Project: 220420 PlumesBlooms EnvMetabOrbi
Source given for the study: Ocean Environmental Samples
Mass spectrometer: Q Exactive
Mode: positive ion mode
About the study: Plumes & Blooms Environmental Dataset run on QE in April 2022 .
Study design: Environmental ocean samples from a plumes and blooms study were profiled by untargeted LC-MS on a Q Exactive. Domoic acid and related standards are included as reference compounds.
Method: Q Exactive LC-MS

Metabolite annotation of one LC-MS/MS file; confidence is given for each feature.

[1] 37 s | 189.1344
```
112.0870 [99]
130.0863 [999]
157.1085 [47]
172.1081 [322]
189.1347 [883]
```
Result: Ion C7H17N4O2+, likely [M+H]+ of C7H16N4O2; structure open. Class: Carboxylic acids and derivatives.
Candidates for C7H16N4O2 [M+H]+, with the chance of each: Arginine methyl ester, COC(=O)C(N)CCCN=C(N)N: 0.29 | something else: 0.71
Assigned peaks: m/z 112.0870 C5H10N3+ (loss of C2H7NO2) | m/z 130.0863 C6H12NO2+ (loss of CH5N3) | m/z 157.1085 C6H13N4O+ (loss of CH4O) | m/z 172.1081 C7H14N3O2+ (loss of NH3) | m/z 189.1347 C7H17N4O2+ precursor

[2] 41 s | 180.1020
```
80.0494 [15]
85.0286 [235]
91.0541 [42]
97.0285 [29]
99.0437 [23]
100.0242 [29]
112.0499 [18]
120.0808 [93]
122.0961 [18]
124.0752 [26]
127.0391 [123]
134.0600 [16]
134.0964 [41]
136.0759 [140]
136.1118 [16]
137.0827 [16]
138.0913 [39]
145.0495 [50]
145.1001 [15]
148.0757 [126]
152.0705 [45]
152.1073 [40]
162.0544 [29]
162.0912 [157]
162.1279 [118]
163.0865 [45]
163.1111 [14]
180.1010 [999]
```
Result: Level 4: C10H13NO2 | [M+H]+.
Assigned peaks: m/z 80.0494 C5H6N+ | m/z 85.0286 C4H5O2+ (loss of C6H9N) | m/z 91.0541 C7H7+ (loss of C3H7NO2) | m/z 97.0285 C5H5O2+ (loss of C5H9N) | m/z 99.0437 C5H7O2+ (loss of C5H7N) | m/z 120.0808 C8H10N+ (loss of C2H4O2) | m/z 122.0961 C8H12N+ (loss of C2H2O2) | m/z 124.0752 C7H10NO+ (loss of C3H4O) | m/z 134.0600 C8H8NO+ (loss of C2H6O) | m/z 134.0964 C9H12N+ (loss of CH2O2) | m/z 136.0759 C8H10NO+ (loss of C2H4O) | m/z 136.1118 C9H14N+ (loss of CO2) | m/z 138.0913 C8H12NO+ (loss of C2H2O) | m/z 148.0757 C9H10NO+ (loss of CH4O) | m/z 152.0705 C8H10NO2+ (loss of C2H4) | m/z 152.1073 C9H14NO+ (loss of CO) | m/z 162.0912 C10H12NO+ (loss of H2O) | m/z 180.1010 C10H14NO2+ precursor

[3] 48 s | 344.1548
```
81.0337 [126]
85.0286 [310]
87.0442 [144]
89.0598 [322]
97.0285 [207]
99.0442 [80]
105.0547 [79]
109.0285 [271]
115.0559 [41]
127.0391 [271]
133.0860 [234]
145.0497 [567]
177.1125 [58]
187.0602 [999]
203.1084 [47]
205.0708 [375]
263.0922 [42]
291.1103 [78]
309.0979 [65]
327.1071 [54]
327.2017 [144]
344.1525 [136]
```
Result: Ion C12H26NO10+, likely [M+NH4]+ of C12H22O10; structure open.
Assigned peaks: m/z 81.0337 C5H5O+ | m/z 85.0286 C4H5O2+ | m/z 87.0442 C4H7O2+ | m/z 89.0598 C4H9O2+ | m/z 97.0285 C5H5O2+ | m/z 99.0442 C5H7O2+ | m/z 105.0547 C4H9O3+ | m/z 109.0285 C6H5O2+ | m/z 127.0391 C6H7O3+ | m/z 133.0860 C6H13O3+ | m/z 145.0497 C6H9O4+ | m/z 177.1125 C8H17O4+ | m/z 187.0602 C8H11O5+ | m/z 344.1525 C12H26NO10+ precursor

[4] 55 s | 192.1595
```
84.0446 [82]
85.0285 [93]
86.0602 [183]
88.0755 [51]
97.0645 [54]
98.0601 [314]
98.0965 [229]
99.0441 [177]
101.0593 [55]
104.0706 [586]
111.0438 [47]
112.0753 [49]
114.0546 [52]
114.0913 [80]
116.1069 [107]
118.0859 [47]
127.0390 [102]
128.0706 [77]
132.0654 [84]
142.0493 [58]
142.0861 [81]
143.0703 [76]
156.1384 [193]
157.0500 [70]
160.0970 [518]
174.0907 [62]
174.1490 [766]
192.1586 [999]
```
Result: Ion C9H22NO3+, likely [M+H]+ of C9H21NO3; structure open.
Candidates for C9H21NO3 [M+H]+, with the chance of each: Triisopropanolamine, CC(O)CN(CC(C)O)CC(C)O: 0.12 | something else: 0.88
Assigned peaks: m/z 84.0446 C4H6NO+ | m/z 85.0285 C4H5O2+ | m/z 86.0602 C4H8NO+ | m/z 88.0755 C4H10NO+ | m/z 97.0645 C6H9O+ (loss of C3H13NO2) | m/z 98.0601 C5H8NO+ (loss of C4H14O2) | m/z 98.0965 C6H12N+ (loss of C3H10O3) | m/z 99.0441 C5H7O2+ (loss of C4H15NO) | m/z 101.0593 C5H9O2+ (loss of C4H13NO) | m/z 104.0706 C4H10NO2+ (loss of C5H12O) | m/z 112.0753 C6H10NO+ (loss of C3H12O2) | m/z 114.0913 C6H12NO+ (loss of C3H10O2) | m/z 116.1069 C6H14NO+ (loss of C3H8O2) | m/z 118.0859 C5H12NO2+ (loss of C4H10O) | m/z 156.1384 C9H18NO+ (loss of 2 H2O) | m/z 174.1490 C9H20NO2+ (loss of H2O) | m/z 192.1586 C9H22NO3+ precursor

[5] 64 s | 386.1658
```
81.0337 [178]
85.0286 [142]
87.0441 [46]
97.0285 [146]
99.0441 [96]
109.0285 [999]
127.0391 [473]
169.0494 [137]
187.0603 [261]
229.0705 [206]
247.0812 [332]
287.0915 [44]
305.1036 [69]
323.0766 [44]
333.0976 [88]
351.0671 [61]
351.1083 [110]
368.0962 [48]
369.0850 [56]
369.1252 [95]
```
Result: Ion C14H28NO11+, likely [M+NH4]+ of C14H24O11; structure open.
Assigned peaks: m/z 81.0337 C5H5O+ | m/z 85.0286 C4H5O2+ | m/z 87.0441 C4H7O2+ | m/z 97.0285 C5H5O2+ | m/z 99.0441 C5H7O2+ | m/z 109.0285 C6H5O2+ | m/z 127.0391 C6H7O3+ | m/z 169.0494 C8H9O4+ | m/z 187.0603 C8H11O5+

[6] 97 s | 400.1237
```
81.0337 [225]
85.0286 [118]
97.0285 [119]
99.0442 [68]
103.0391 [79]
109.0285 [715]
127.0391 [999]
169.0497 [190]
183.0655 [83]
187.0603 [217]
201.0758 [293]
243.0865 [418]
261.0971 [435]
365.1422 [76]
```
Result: Ion formula probably C17H22NO10+.
Assigned peaks: m/z 81.0337 C5H5O+ | m/z 85.0286 C4H5O2+ | m/z 97.0285 C5H5O2+ | m/z 99.0442 C5H7O2+ | m/z 103.0391 C4H7O3+ | m/z 109.0285 C6H5O2+ | m/z 127.0391 C6H7O3+ | m/z 169.0497 C8H9O4+ | m/z 183.0655 C9H11O4+ | m/z 187.0603 C8H11O5+ | m/z 201.0758 C9H13O5+ | m/z 243.0865 C11H15O6+ | m/z 261.0971 C11H17O7+

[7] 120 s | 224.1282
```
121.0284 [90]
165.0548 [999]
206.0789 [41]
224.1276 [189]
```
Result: Composition C12H18NO3+; not identified further. Class: Benzene and substituted derivatives.
Assigned peaks: m/z 121.0284 C7H5O2+ | m/z 165.0548 C9H9O3+ (loss of C3H9N) | m/z 224.1276 C12H18NO3+ precursor

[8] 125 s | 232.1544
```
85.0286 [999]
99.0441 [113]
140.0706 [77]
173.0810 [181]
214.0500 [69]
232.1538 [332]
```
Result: Level 3: CAR 4:0 | C11H21NO4 | [M+H]+.
Assigned peaks: m/z 85.0286 C4H5O2+ | m/z 99.0441 C5H7O2+ | m/z 173.0810 C8H13O4+ (loss of C3H9N) | m/z 232.1538 C11H22NO4+ precursor
